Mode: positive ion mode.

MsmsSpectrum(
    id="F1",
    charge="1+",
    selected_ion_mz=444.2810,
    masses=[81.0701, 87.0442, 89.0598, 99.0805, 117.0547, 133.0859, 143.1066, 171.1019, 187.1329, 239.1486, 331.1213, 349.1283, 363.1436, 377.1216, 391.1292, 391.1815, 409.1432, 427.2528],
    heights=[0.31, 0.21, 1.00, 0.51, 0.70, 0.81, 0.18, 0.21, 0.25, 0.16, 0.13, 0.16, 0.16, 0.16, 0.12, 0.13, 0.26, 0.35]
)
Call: Likely formula C19H38O10 ([M+NH4]+, ion C19H42NO10+). Confidence 0.96. Retention 5.7 min.
Fragment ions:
  m/z 81.0701 C6H9+
  m/z 87.0442 C4H7O2+
  m/z 89.0598 C4H9O2+
  m/z 99.0805 C6H11O+
  m/z 117.0547 C5H9O3+
  m/z 133.0859 C6H13O3+
  m/z 143.1066 C8H15O2+
  m/z 171.1019 C9H15O3+
  m/z 187.1329 C10H19O3+
  m/z 239.1486 C10H23O6+
  m/z 427.2528 C19H39O10+ loss of NH3

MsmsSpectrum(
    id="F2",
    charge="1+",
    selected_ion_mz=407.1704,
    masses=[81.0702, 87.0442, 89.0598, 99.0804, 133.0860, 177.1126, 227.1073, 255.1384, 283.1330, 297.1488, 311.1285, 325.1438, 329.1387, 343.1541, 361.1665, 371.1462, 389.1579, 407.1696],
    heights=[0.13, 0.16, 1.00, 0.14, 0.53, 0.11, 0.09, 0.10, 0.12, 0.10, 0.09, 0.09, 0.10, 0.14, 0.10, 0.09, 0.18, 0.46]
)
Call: Likely formula C21H26O8 ([M+H]+, ion C21H27O8+). Confidence 0.94. Retention 5.9 min.
Fragment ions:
  m/z 81.0702 C6H9+
  m/z 87.0442 C4H7O2+
  m/z 89.0598 C4H9O2+
  m/z 99.0804 C6H11O+
  m/z 133.0860 C6H13O3+
  m/z 177.1126 C8H17O4+
  m/z 227.1073 C15H15O2+
  m/z 255.1384 C17H19O2+
  m/z 283.1330 C18H19O3+
  m/z 297.1488 C19H21O3+
  m/z 311.1285 C19H19O4+ loss of C2H8O4
  m/z 325.1438 C20H21O4+ loss of CH6O4
  m/z 329.1387 C19H21O5+ loss of C2H6O3
  m/z 343.1541 C20H23O5+ loss of CH2O2 + H2O
  m/z 407.1696 C21H27O8+ (precursor)

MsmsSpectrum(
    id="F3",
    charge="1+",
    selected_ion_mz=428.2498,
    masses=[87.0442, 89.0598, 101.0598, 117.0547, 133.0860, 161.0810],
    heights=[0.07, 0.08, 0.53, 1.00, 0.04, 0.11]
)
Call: Likely formula C18H34O10 ([M+NH4]+, ion C18H38NO10+). Confidence 0.92. Retention 6.0 min.
Structure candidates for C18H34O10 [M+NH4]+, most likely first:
  COC(=O)COCCOCCOCCOCCOCCOCCOCC(C)=O (in silico) (0.07)
  CCOC(=O)CCOCCOCCOCCOCCOCCOCC(=O)OC (0.06)
  other (0.87)
Fragment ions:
  m/z 87.0442 C4H7O2+
  m/z 89.0598 C4H9O2+
  m/z 101.0598 C5H9O2+
  m/z 117.0547 C5H9O3+
  m/z 133.0860 C6H13O3+
  m/z 161.0810 C7H13O4+

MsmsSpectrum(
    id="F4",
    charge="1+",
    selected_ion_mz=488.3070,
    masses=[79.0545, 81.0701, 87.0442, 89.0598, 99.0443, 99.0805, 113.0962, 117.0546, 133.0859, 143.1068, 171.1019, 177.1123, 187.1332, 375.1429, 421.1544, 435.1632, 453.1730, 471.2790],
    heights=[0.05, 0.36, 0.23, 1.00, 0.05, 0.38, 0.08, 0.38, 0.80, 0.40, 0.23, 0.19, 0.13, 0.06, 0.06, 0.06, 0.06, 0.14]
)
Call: Likely formula C21H42O11 ([M+NH4]+, ion C21H46NO11+). Confidence 0.96. Retention 5.9 min.
Fragment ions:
  m/z 79.0545 C6H7+
  m/z 81.0701 C6H9+
  m/z 87.0442 C4H7O2+
  m/z 89.0598 C4H9O2+
  m/z 99.0443 C5H7O2+
  m/z 99.0805 C6H11O+
  m/z 113.0962 C7H13O+
  m/z 117.0546 C5H9O3+
  m/z 133.0859 C6H13O3+
  m/z 143.1068 C8H15O2+
  m/z 171.1019 C9H15O3+
  m/z 177.1123 C8H17O4+
  m/z 187.1332 C10H19O3+
  m/z 471.2790 C21H43O11+ loss of NH3

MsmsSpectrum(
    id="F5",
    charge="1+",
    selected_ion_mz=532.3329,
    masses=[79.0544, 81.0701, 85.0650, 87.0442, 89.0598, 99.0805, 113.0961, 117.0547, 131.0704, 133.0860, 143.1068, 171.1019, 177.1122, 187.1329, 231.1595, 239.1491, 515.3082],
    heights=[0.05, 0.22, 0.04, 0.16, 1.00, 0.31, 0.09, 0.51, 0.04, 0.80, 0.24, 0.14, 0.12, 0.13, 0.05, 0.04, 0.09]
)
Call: Likely formula C23H46O12 ([M+NH4]+, ion C23H50NO12+). Confidence 0.98. Retention 6.0 min.
Fragment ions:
  m/z 79.0544 C6H7+
  m/z 81.0701 C6H9+
  m/z 85.0650 C5H9O+
  m/z 87.0442 C4H7O2+
  m/z 89.0598 C4H9O2+
  m/z 99.0805 C6H11O+
  m/z 113.0961 C7H13O+
  m/z 117.0547 C5H9O3+
  m/z 131.0704 C6H11O3+
  m/z 133.0860 C6H13O3+
  m/z 143.1068 C8H15O2+
  m/z 171.1019 C9H15O3+
  m/z 177.1122 C8H17O4+
  m/z 187.1329 C10H19O3+
  m/z 231.1595 C12H23O4+
  m/z 239.1491 C10H23O6+

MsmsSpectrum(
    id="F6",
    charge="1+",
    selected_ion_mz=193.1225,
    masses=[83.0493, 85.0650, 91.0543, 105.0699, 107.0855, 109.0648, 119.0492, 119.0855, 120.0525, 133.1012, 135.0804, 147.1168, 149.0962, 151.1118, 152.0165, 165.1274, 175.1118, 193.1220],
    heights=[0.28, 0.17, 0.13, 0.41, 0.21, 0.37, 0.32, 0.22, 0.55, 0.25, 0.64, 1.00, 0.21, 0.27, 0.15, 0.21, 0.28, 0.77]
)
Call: Composition C12H17O2+; not identified further. May be an in-source fragment. Confidence 1.00. Retention 6.4 min.
Fragment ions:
  m/z 83.0493 C5H7O+
  m/z 85.0650 C5H9O+
  m/z 91.0543 C7H7+
  m/z 105.0699 C8H9+ loss of C4H8O2
  m/z 107.0855 C8H11+ loss of C4H6O2
  m/z 109.0648 C7H9O+ loss of C5H8O
  m/z 119.0492 C8H7O+ loss of C4H10O
  m/z 119.0855 C9H11+ loss of C3H6O2
  m/z 133.1012 C10H13+ loss of C2H4O2
  m/z 135.0804 C9H11O+ loss of C3H6O
  m/z 147.1168 C11H15+ loss of CH2O2
  m/z 149.0962 C10H13O+ loss of C2H4O
  m/z 151.1118 C10H15O+ loss of C2H2O
  m/z 165.1274 C11H17O+ loss of CO
  m/z 175.1118 C12H15O+ loss of H2O
  m/z 193.1220 C12H17O2+ (precursor)

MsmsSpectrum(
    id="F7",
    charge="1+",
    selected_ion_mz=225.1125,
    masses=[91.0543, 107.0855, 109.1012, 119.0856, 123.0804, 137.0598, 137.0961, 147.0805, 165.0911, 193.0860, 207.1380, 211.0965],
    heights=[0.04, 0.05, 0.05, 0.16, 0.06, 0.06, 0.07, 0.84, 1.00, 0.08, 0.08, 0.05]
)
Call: Composition C12H17O4+; not identified further. Confidence 1.00. Retention 5.8 min.
Fragment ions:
  m/z 91.0543 C7H7+
  m/z 107.0855 C8H11+
  m/z 109.1012 C8H13+
  m/z 119.0856 C9H11+
  m/z 123.0804 C8H11O+
  m/z 137.0598 C8H9O2+ loss of C4H8O2
  m/z 137.0961 C9H13O+ loss of C3H4O3
  m/z 147.0805 C10H11O+ loss of C2H6O3
  m/z 165.0911 C10H13O2+ loss of C2H4O2
  m/z 193.0860 C11H13O3+ loss of CH4O
  m/z 211.0965 C11H15O4+ loss of CH2

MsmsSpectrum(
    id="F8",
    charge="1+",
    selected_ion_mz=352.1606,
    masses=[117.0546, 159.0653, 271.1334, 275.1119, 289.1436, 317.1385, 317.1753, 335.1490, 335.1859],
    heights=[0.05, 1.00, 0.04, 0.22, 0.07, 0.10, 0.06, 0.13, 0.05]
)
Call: Likely formula C14H22O9 ([M+NH4]+, ion C14H26NO9+). Confidence 0.97. Retention 6.4 min.
Structure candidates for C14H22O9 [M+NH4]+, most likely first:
  [2-acetyloxy-3-(2,3-diacetyloxypropoxy)propyl] acetate, CC(=O)OCC(COCC(COC(C)=O)OC(C)=O)OC(C)=O (0.17)
  CC(=O)OCC(COC(C)=O)OC(COC(C)=O)COC(C)=O (0.09)
  CC(=O)OCC(COC(C)=O)OCC(COC(C)=O)OC(C)=O (0.03)
  other (0.71)
Fragment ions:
  m/z 117.0546 C5H9O3+
  m/z 159.0653 C7H11O4+
  m/z 275.1119 C12H19O7+ loss of C2H7NO2

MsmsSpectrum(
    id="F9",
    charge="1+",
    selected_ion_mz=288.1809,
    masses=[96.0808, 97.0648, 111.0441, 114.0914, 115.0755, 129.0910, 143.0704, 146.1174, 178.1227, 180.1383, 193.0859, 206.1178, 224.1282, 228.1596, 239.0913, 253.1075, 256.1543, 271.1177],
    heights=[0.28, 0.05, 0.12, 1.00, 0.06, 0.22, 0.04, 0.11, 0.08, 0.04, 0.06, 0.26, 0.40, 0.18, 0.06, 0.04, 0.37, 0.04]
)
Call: Likely formula C14H25NO5 ([M+H]+, ion C14H26NO5+). Likely class: Fatty Acyls. Confidence 0.99. Retention 6.2 min.
Structure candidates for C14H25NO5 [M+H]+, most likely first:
  COC(=O)CCCCCNC(=O)CCCCCC(=O)O (in silico) (0.10)
  COC(=O)CCCCCNC(=O)CCCCC(=O)OC (in silico) (0.05)
  other (0.85)
Fragment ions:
  m/z 96.0808 C6H10N+
  m/z 97.0648 C6H9O+
  m/z 111.0441 C6H7O2+
  m/z 114.0914 C6H12NO+
  m/z 115.0755 C6H11O2+
  m/z 129.0910 C7H13O2+
  m/z 143.0704 C7H11O3+
  m/z 146.1174 C7H16NO2+
  m/z 178.1227 C11H16NO+
  m/z 180.1383 C11H18NO+
  m/z 193.0859 C11H13O3+ loss of C3H13NO2
  m/z 206.1178 C12H16NO2+ loss of C2H10O3
  m/z 224.1282 C12H18NO3+ loss of C2H8O2
  m/z 228.1596 C12H22NO3+ loss of C2H4O2
  m/z 256.1543 C13H22NO4+ loss of CH4O

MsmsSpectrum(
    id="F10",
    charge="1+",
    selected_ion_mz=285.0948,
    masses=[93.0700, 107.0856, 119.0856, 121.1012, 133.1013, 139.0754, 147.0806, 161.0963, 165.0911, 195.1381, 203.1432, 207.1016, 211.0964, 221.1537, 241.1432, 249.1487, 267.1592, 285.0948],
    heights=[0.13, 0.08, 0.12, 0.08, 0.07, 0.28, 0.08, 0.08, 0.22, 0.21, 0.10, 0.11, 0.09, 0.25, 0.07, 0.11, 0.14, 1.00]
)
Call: Likely formula C11H18O7 ([M+Na]+, ion C11H18NaO7+). This ion alone may not settle the call. Confidence 0.93. Retention 5.8 min.
Fragment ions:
  m/z 93.0700 C7H9+
  m/z 107.0856 C8H11+
  m/z 119.0856 C9H11+
  m/z 121.1012 C9H13+
  m/z 133.1013 C10H13+
  m/z 139.0754 C8H11O2+
  m/z 147.0806 C10H11O+
  m/z 165.0911 C10H13O2+
  m/z 211.0964 C11H15O4+ loss of H3NaO3
  m/z 285.0948 C11H18NaO7+ (precursor)

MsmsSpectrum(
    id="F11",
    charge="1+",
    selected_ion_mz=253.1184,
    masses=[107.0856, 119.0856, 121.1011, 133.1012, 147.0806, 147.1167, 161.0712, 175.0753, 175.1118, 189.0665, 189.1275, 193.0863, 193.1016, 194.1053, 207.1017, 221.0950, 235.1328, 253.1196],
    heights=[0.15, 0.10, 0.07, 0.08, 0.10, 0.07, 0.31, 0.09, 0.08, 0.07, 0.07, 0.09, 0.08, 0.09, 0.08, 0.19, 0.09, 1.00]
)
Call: Likely formula C12H16N2O4 ([M+H]+, ion C12H17N2O4+). Confidence 0.96. Retention 5.7 min.
Fragment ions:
  m/z 107.0856 C8H11+
  m/z 119.0856 C9H11+
  m/z 121.1011 C9H13+
  m/z 133.1012 C10H13+
  m/z 147.0806 C10H11O+
  m/z 147.1167 C11H15+
  m/z 161.0712 C9H9N2O+ loss of C3H8O3
  m/z 175.0753 C11H11O2+ loss of CH6N2O2
  m/z 189.0665 C10H9N2O2+ loss of C2H8O2
  m/z 193.0863 C11H13O3+ loss of CH4N2O
  m/z 194.1053 C10H14N2O2+•
  m/z 253.1196 C12H17N2O4+ (precursor)

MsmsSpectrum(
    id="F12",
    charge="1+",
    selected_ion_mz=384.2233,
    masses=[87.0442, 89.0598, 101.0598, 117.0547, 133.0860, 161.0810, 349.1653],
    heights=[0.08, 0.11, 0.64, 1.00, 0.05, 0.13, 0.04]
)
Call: Likely formula C16H30O9 ([M+NH4]+, ion C16H34NO9+). Confidence 0.91. Retention 5.8 min.
Structure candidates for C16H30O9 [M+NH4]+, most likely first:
  CCOC(=O)CCOCCOCCOCCOCCOCC(=O)OC (0.10)
  COC(=O)COCCOCCOCCOCCOCCOCC(C)=O (in silico) (0.05)
  other (0.85)
Fragment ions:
  m/z 87.0442 C4H7O2+
  m/z 89.0598 C4H9O2+
  m/z 101.0598 C5H9O2+
  m/z 117.0547 C5H9O3+
  m/z 133.0860 C6H13O3+
  m/z 161.0810 C7H13O4+

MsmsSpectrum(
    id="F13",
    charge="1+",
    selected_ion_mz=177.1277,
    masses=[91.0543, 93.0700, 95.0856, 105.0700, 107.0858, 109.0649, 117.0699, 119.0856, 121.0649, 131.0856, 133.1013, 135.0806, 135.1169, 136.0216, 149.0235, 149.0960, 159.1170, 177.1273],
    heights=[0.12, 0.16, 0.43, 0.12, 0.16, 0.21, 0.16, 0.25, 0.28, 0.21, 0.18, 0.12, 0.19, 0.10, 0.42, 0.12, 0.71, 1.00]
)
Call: Composition C12H17O+; not identified further. Confidence 1.00. Retention 6.4 min.
Fragment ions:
  m/z 91.0543 C7H7+ loss of C5H10O
  m/z 93.0700 C7H9+ loss of C5H8O
  m/z 95.0856 C7H11+ loss of C5H6O
  m/z 105.0700 C8H9+ loss of C4H8O
  m/z 107.0858 C8H11+ loss of C4H6O
  m/z 109.0649 C7H9O+ loss of C5H8
  m/z 117.0699 C9H9+ loss of C3H8O
  m/z 119.0856 C9H11+ loss of C3H6O
  m/z 121.0649 C8H9O+ loss of C4H8
  m/z 131.0856 C10H11+ loss of C2H6O
  m/z 133.1013 C10H13+ loss of C2H4O
  m/z 135.0806 C9H11O+ loss of C3H6
  m/z 135.1169 C10H15+ loss of C2H2O
  m/z 149.0960 C10H13O+ loss of C2H4
  m/z 159.1170 C12H15+ loss of H2O
  m/z 177.1273 C12H17O+ (precursor)

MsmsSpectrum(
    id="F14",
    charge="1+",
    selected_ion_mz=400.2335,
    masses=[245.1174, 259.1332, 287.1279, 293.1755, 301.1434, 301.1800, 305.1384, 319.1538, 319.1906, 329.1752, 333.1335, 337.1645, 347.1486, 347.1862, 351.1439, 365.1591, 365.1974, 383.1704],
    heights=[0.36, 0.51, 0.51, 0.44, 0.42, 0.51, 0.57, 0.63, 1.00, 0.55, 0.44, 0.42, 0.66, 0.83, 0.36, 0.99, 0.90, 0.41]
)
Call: Likely formula C20H30O7 ([M+NH4]+, ion C20H34NO7+). Confidence 0.91. Retention 6.0 min.
Fragment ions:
  m/z 287.1279 C17H19O4+
  m/z 293.1755 C17H25O4+
  m/z 301.1434 C18H21O4+ loss of C2H13NO3
  m/z 301.1800 C19H25O3+ loss of CH9NO4
  m/z 305.1384 C17H21O5+ loss of C3H13NO2
  m/z 319.1538 C18H23O5+ loss of C2H11NO2
  m/z 319.1906 C19H27O4+ loss of CH7NO3
  m/z 329.1752 C20H25O4+ loss of H9NO3
  m/z 337.1645 C18H25O6+ loss of C2H9NO
  m/z 347.1862 C20H27O5+ loss of 2 H2O + NH3

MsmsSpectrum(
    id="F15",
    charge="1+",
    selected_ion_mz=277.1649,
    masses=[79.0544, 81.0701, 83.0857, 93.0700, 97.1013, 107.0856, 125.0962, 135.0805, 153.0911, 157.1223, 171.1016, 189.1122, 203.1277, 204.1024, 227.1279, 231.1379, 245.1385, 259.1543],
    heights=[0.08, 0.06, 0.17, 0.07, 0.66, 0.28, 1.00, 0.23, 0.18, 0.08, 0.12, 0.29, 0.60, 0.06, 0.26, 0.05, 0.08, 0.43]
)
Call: Likely formula C13H24O6 ([M+H]+, ion C13H25O6+). Confidence 1.00. Retention 6.5 min.
Structure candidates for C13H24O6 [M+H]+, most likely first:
  9-O-(2,3-dihydroxypropyl) 1-O-methyl nonanedioate, COC(=O)CCCCCCCC(=O)OCC(O)CO (in silico) (0.07)
  other (0.93)
Fragment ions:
  m/z 79.0544 C6H7+
  m/z 81.0701 C6H9+
  m/z 83.0857 C6H11+
  m/z 93.0700 C7H9+
  m/z 97.1013 C7H13+
  m/z 107.0856 C8H11+
  m/z 125.0962 C8H13O+
  m/z 135.0805 C9H11O+
  m/z 157.1223 C9H17O2+
  m/z 171.1016 C9H15O3+
  m/z 189.1122 C9H17O4+ loss of C4H8O2
  m/z 203.1277 C10H19O4+ loss of C3H6O2
  m/z 227.1279 C12H19O4+ loss of CH6O2
  m/z 245.1385 C12H21O5+ loss of CH4O
  m/z 259.1543 C13H23O5+ loss of H2O

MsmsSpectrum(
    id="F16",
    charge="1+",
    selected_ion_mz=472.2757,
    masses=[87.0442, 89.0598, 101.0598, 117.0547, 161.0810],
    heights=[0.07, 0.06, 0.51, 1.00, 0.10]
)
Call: Likely formula C20H38O11 ([M+NH4]+, ion C20H42NO11+). Confidence 0.98. Retention 6.1 min.
Fragment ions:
  m/z 87.0442 C4H7O2+
  m/z 89.0598 C4H9O2+
  m/z 101.0598 C5H9O2+
  m/z 117.0547 C5H9O3+
  m/z 161.0810 C7H13O4+

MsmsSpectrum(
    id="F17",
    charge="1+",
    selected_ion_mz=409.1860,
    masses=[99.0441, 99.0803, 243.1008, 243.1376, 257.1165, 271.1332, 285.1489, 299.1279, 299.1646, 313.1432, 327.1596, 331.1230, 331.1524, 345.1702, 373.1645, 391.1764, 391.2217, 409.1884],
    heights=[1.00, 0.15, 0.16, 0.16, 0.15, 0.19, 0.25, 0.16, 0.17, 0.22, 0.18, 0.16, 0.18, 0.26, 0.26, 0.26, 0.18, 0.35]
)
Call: Likely formula C21H28O8 ([M+H]+, ion C21H29O8+). Confidence 0.87. Retention 6.1 min.
Fragment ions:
  m/z 99.0441 C5H7O2+
  m/z 99.0803 C6H11O+
  m/z 243.1008 C15H15O3+
  m/z 243.1376 C16H19O2+
  m/z 257.1165 C16H17O3+
  m/z 271.1332 C17H19O3+
  m/z 285.1489 C18H21O3+
  m/z 299.1279 C18H19O4+
  m/z 299.1646 C19H23O3+
  m/z 313.1432 C19H21O4+ loss of C2H8O4
  m/z 327.1596 C20H23O4+ loss of CH6O4
  m/z 345.1702 C20H25O5+ loss of CH2O2 + H2O
  m/z 373.1645 C21H25O6+ loss of 2 H2O
  m/z 391.1764 C21H27O7+ loss of H2O
  m/z 409.1884 C21H29O8+ (precursor)

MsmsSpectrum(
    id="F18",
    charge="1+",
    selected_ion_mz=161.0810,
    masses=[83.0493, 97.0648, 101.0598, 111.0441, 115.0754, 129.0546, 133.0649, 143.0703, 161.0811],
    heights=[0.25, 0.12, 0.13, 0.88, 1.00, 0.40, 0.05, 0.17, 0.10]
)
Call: Composition C7H13O4+; not identified further. May be an in-source fragment. Confidence 1.00. Retention 5.7 min.
Fragment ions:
  m/z 83.0493 C5H7O+ loss of C2H6O3
  m/z 97.0648 C6H9O+ loss of CH2O2 + H2O
  m/z 101.0598 C5H9O2+ loss of C2H4O2
  m/z 111.0441 C6H7O2+ loss of CH6O2
  m/z 115.0754 C6H11O2+ loss of CH2O2
  m/z 129.0546 C6H9O3+ loss of CH4O
  m/z 143.0703 C7H11O3+ loss of H2O
  m/z 161.0811 C7H13O4+ (precursor)

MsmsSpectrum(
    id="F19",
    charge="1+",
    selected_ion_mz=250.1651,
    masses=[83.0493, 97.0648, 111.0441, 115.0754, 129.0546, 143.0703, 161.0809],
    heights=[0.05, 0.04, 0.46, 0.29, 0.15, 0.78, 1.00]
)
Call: Likely formula C11H20O5 ([M+NH4]+, ion C11H24NO5+). Confidence 0.99. Retention 5.7 min.
Structure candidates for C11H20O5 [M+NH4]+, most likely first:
  7-(4-hydroxybutoxy)-7-oxoheptanoic acid, O=C(O)CCCCCC(=O)OCCCCO (0.11)
  6-O-(4-hydroxybutyl) 1-O-methyl hexanedioate, COC(=O)CCCCC(=O)OCCCCO (0.08)
  other (0.81)
Fragment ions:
  m/z 83.0493 C5H7O+
  m/z 97.0648 C6H9O+
  m/z 111.0441 C6H7O2+
  m/z 115.0754 C6H11O2+
  m/z 129.0546 C6H9O3+
  m/z 161.0809 C7H13O4+ loss of C4H11NO

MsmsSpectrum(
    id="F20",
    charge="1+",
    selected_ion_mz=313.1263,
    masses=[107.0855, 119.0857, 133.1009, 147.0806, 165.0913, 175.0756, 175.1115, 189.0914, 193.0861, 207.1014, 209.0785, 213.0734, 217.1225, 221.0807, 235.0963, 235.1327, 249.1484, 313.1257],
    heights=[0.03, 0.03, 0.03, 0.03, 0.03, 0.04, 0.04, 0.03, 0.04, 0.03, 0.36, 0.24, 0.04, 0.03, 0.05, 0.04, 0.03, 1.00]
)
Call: Likely formula C13H22O7 ([M+Na]+, ion C13H22NaO7+). Confidence 0.91. Retention 6.2 min.
Structure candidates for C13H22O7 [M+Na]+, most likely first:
  COC(=O)CC(C)OC(=O)CC(C)OC(=O)CC(C)O (0.11)
  other (0.89)
Fragment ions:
  m/z 107.0855 C8H11+
  m/z 119.0857 C9H11+
  m/z 133.1009 C10H13+
  m/z 147.0806 C10H11O+
  m/z 165.0913 C10H13O2+
  m/z 175.0756 C11H11O2+
  m/z 175.1115 C12H15O+
  m/z 189.0914 C12H13O2+
  m/z 193.0861 C11H13O3+
  m/z 207.1014 C12H15O3+
  m/z 209.0785 C9H14NaO4+
  m/z 213.0734 C8H14NaO5+
  m/z 221.0807 C12H13O4+ loss of CH9NaO3
  m/z 235.0963 C13H15O4+ loss of H7NaO3
  m/z 313.1257 C13H22NaO7+ (precursor)

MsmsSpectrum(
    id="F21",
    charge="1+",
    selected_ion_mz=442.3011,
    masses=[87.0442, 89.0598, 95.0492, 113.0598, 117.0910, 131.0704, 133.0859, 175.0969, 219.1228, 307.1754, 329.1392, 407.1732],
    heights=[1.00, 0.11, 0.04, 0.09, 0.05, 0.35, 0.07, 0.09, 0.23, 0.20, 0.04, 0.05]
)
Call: Likely formula C20H40O9 ([M+NH4]+, ion C20H44NO9+). Confidence 0.95. Retention 5.9 min.
Fragment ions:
  m/z 87.0442 C4H7O2+
  m/z 89.0598 C4H9O2+
  m/z 95.0492 C6H7O+
  m/z 113.0598 C6H9O2+
  m/z 117.0910 C6H13O2+
  m/z 131.0704 C6H11O3+
  m/z 133.0859 C6H13O3+
  m/z 175.0969 C8H15O4+
  m/z 219.1228 C10H19O5+

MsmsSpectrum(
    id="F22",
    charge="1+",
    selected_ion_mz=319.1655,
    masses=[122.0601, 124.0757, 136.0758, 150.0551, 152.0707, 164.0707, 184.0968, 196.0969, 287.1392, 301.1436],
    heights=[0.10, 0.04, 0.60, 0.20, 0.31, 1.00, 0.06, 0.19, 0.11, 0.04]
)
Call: Likely formula C17H22N2O4 ([M+H]+, ion C17H23N2O4+). Confidence 0.91. Retention 5.9 min.
Fragment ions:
  m/z 122.0601 C7H8NO+
  m/z 124.0757 C7H10NO+
  m/z 136.0758 C8H10NO+
  m/z 150.0551 C8H8NO2+
  m/z 152.0707 C8H10NO2+
  m/z 164.0707 C9H10NO2+
  m/z 184.0968 C9H14NO3+
  m/z 196.0969 C10H14NO3+
  m/z 287.1392 C16H19N2O3+ loss of CH4O

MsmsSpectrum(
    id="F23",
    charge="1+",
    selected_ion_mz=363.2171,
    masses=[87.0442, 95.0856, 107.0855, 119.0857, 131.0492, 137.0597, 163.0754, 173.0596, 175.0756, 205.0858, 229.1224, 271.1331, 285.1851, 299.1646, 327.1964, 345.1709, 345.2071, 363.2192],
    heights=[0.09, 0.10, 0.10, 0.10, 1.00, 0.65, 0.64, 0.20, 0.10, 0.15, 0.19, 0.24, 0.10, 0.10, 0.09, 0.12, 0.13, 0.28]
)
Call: Likely formula C21H30O5 ([M+H]+, ion C21H31O5+). Confidence 0.83. Retention 6.3 min.
Fragment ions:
  m/z 87.0442 C4H7O2+
  m/z 95.0856 C7H11+
  m/z 107.0855 C8H11+
  m/z 119.0857 C9H11+
  m/z 131.0492 C9H7O+
  m/z 137.0597 C8H9O2+
  m/z 163.0754 C10H11O2+
  m/z 173.0596 C11H9O2+
  m/z 175.0756 C11H11O2+
  m/z 205.0858 C12H13O3+
  m/z 229.1224 C15H17O2+
  m/z 285.1851 C19H25O2+ loss of C2H6O3
  m/z 299.1646 C19H23O3+ loss of C2H8O2
  m/z 327.1964 C21H27O3+ loss of 2 H2O
  m/z 345.2071 C21H29O4+ loss of H2O
  m/z 363.2192 C21H31O5+ (precursor)

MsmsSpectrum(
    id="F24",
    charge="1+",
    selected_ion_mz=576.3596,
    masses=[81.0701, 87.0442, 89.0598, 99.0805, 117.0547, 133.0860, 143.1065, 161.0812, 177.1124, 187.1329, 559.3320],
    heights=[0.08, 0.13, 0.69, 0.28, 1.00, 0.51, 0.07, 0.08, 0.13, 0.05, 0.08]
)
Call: Likely formula C25H50O13 ([M+NH4]+, ion C25H54NO13+). Confidence 0.99. Retention 6.0 min.
Fragment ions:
  m/z 81.0701 C6H9+
  m/z 87.0442 C4H7O2+
  m/z 89.0598 C4H9O2+
  m/z 99.0805 C6H11O+
  m/z 117.0547 C5H9O3+
  m/z 133.0860 C6H13O3+
  m/z 143.1065 C8H15O2+
  m/z 161.0812 C7H13O4+
  m/z 177.1124 C8H17O4+
  m/z 187.1329 C10H19O3+
  m/z 559.3320 C25H51O13+ loss of NH3

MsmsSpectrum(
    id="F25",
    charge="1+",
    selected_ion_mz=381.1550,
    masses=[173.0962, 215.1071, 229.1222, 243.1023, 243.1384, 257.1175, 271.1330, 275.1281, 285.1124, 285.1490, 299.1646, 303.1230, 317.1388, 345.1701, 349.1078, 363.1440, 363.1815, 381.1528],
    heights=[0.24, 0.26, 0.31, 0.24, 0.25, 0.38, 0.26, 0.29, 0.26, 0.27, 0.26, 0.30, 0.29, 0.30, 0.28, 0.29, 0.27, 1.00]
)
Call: Likely formula C19H24O8 ([M+H]+, ion C19H25O8+). Confidence 0.93. Retention 5.9 min.
Fragment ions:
  m/z 173.0962 C12H13O+
  m/z 215.1071 C14H15O2+
  m/z 229.1222 C15H17O2+
  m/z 243.1023 C15H15O3+
  m/z 243.1384 C16H19O2+
  m/z 257.1175 C16H17O3+
  m/z 271.1330 C17H19O3+
  m/z 275.1281 C16H19O4+
  m/z 285.1124 C17H17O4+ loss of C2H8O4
  m/z 285.1490 C18H21O3+ loss of CH4O5
  m/z 303.1230 C17H19O5+ loss of C2H6O3
  m/z 317.1388 C18H21O5+ loss of CH2O2 + H2O
  m/z 363.1440 C19H23O7+ loss of H2O
  m/z 381.1528 C19H25O8+ (precursor)

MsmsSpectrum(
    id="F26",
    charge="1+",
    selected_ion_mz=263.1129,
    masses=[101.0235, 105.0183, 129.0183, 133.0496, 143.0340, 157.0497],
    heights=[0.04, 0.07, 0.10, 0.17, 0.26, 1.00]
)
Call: Likely formula C11H18O7 ([M+H]+, ion C11H19O7+). Confidence 1.00. Retention 5.8 min.
Fragment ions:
  m/z 101.0235 C4H5O3+
  m/z 105.0183 C3H5O4+
  m/z 129.0183 C5H5O4+
  m/z 133.0496 C5H9O4+
  m/z 143.0340 C6H7O4+
  m/z 157.0497 C7H9O4+

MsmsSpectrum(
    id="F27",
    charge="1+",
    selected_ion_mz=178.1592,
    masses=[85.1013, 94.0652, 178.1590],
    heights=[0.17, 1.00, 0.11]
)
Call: Likely formula C12H19N ([M+H]+, ion C12H20N+). Likely class: Organonitrogen compounds. Confidence 0.98. Retention 6.4 min.
Fragment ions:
  m/z 85.1013 C6H13+ loss of C6H7N
  m/z 94.0652 C6H8N+ loss of C6H12
  m/z 178.1590 C12H20N+ (precursor)

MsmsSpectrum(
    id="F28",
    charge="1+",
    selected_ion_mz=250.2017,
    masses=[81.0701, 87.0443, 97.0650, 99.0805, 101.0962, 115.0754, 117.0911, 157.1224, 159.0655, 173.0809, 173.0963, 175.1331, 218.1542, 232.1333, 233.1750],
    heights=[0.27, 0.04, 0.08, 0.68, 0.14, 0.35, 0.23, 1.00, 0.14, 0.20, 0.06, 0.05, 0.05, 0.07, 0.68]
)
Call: Likely formula C12H24O4 ([M+NH4]+, ion C12H28NO4+). Confidence 0.96. Retention 6.3 min.
Fragment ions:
  m/z 81.0701 C6H9+
  m/z 87.0443 C4H7O2+
  m/z 97.0650 C6H9O+
  m/z 99.0805 C6H11O+
  m/z 101.0962 C6H13O+
  m/z 115.0754 C6H11O2+
  m/z 117.0911 C6H13O2+
  m/z 157.1224 C9H17O2+ loss of C3H11NO2
  m/z 175.1331 C9H19O3+ loss of C3H9NO
  m/z 233.1750 C12H25O4+ loss of NH3

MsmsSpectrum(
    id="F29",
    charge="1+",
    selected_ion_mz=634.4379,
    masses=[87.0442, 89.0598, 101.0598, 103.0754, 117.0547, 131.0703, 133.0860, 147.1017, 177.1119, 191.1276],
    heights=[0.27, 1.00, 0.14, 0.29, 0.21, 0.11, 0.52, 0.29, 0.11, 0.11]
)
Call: Likely formula C29H60O13 ([M+NH4]+, ion C29H64NO13+). Likely class: Organooxygen compounds. Confidence 0.95. Retention 6.3 min.
Fragment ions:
  m/z 87.0442 C4H7O2+
  m/z 89.0598 C4H9O2+
  m/z 101.0598 C5H9O2+
  m/z 103.0754 C5H11O2+
  m/z 117.0547 C5H9O3+
  m/z 131.0703 C6H11O3+
  m/z 133.0860 C6H13O3+
  m/z 147.1017 C7H15O3+
  m/z 177.1119 C8H17O4+
  m/z 191.1276 C9H19O4+

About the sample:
Source given for the study: environmental samples
MS platform: Q Exactive
Preparation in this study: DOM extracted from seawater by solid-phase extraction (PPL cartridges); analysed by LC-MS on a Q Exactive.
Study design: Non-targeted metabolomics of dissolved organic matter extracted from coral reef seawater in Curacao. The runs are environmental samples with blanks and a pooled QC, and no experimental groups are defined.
Extract: solid-phase extraction (PPL)
Method: Q Exactive LC-MS
Setting: coral reef
Material: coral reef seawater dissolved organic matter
Study: DOM - Curacao Coral Reef
Tags: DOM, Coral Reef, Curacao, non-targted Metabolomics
